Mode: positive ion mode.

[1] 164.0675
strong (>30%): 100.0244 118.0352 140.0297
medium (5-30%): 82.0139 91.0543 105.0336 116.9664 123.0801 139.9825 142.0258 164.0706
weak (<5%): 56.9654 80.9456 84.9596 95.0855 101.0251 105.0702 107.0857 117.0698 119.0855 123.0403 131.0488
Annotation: Unassigned. RT = 4.4 min

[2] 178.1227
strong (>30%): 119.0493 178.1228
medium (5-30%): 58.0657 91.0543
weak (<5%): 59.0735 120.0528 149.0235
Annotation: The ion is C11H16NO+. RT = 4.4 min.
Candidates for C11H16NO [M]+, with the chance of each: 0.31 (3-formylphenyl)methyl-trimethylazanium, C[N+](C)(C)Cc1cccc(C=O)c1; 0.27 (2-formylphenyl)methyl-trimethylazanium, C[N+](C)(C)Cc1ccccc1C=O; 0.16 trimethyl(phenacyl)azanium, C[N+](C)(C)CC(=O)c1ccccc1; 0.04 (4-formylphenyl)methyl-trimethylazanium, C[N+](C)(C)Cc1ccc(C=O)cc1; 0.22 not listed
Peak formulas, by exact mass: 178.1228 = C11H16NO+ (precursor); 119.0493 = C8H7O+ (C3H9N lost); 91.0543 = C7H7+ (C4H9NO lost); 58.0657 = C3H8N+ (C8H8O lost)

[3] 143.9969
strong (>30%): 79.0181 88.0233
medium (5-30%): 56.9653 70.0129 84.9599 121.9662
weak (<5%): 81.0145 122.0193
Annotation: No annotation. RT = 4.4 min

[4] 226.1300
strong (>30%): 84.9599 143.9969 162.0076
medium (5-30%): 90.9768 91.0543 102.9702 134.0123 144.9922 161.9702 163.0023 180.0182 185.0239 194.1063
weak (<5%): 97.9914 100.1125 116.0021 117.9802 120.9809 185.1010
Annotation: No annotation. RT = 4.5 min

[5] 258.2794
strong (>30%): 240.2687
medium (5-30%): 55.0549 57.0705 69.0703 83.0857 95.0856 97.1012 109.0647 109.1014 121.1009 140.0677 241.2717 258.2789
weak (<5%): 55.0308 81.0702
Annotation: C16H36NO+; most likely C16H35NO as [M+H]+. No structure assigned. RT = 4.5 min.
Candidates for C16H35NO [M+H]+, with the chance of each: 0.22 1-aminohexadecan-2-ol, CCCCCCCCCCCCCCC(O)CN; 0.03 CCCCCCCCCCCCC(O)CCCN (in silico); 0.75 not listed
Peak formulas, by exact mass: 258.2789 = C16H36NO+ (precursor); 240.2687 = C16H34N+ (H2O lost); 109.1014 = C8H13+ (C8H23NO lost); 97.1012 = C7H13+ (C9H23NO lost); 95.0856 = C7H11+ (C9H25NO lost); 83.0857 = C6H11+ (C10H25NO lost); 81.0702 = C6H9+ (C10H27NO lost); 69.0703 = C5H9+ (C11H27NO lost); 57.0705 = C4H9+; 55.0549 = C4H7+

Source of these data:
Organism: Homo sapiens
Instrument: Q Exactive
Run type: standard
Method: C18 positive ESI, Q Exactive
Material: standard mix of compounds
Title: Amerindians UrbanizationGradient
Keywords: feces, urine, skin, urban
